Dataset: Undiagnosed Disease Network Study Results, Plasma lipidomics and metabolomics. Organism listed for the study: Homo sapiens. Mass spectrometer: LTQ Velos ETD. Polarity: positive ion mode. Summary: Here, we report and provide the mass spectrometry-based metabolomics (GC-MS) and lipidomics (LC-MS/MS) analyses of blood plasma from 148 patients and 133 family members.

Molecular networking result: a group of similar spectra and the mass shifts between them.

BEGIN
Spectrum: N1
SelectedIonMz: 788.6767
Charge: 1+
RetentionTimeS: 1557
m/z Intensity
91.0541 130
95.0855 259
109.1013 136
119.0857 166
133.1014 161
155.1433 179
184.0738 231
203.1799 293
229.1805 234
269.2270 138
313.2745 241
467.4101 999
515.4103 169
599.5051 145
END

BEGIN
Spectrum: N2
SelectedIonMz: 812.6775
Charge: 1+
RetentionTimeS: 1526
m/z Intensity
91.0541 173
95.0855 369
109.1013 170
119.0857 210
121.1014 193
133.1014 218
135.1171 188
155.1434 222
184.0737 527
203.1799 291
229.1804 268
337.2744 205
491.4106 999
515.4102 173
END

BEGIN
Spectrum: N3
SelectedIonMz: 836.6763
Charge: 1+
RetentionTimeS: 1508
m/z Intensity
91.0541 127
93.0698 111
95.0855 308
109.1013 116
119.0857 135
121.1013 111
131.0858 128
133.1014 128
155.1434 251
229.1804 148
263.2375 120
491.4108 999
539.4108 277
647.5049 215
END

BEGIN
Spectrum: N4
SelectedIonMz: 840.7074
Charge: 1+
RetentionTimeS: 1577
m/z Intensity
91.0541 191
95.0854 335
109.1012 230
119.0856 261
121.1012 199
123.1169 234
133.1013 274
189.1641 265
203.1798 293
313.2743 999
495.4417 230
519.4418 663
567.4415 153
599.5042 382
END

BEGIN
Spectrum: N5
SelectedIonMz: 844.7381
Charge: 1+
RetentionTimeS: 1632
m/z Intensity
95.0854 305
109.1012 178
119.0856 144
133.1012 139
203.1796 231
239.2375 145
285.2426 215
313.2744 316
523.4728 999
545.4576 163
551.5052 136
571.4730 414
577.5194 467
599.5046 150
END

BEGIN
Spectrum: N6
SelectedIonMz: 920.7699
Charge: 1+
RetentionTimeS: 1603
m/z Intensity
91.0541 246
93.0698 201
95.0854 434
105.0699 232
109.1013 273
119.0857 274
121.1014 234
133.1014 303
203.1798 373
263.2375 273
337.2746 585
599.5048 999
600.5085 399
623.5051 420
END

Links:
N2 = N1 +C2 (24.0008)
N3 = N2 +C2 (23.9988)
N6 = N2 +C8H12 (108.0924)
N4 = N1 +C4H4 (52.0307)
N5 = N1 +C4H8 (56.0614)

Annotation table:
N2: Level 3: TG 48:6 | C51H86O6 | [M+NH4]+.
N1: triacylglycerol; TG 46:4; C49H86O6; [M+NH4]+.
N3: Level 3: TG 50:8 | C53H86O6 | [M+NH4]+.
N6: [M+NH4]+ of TG 56:8, C59H98O6 (rule-based lipid annotation).
N4: Lipid: TG 50:6 (C53H90O6, [M+NH4]+).
N5: triacylglycerol; TG 50:4; C53H94O6; [M+NH4]+.
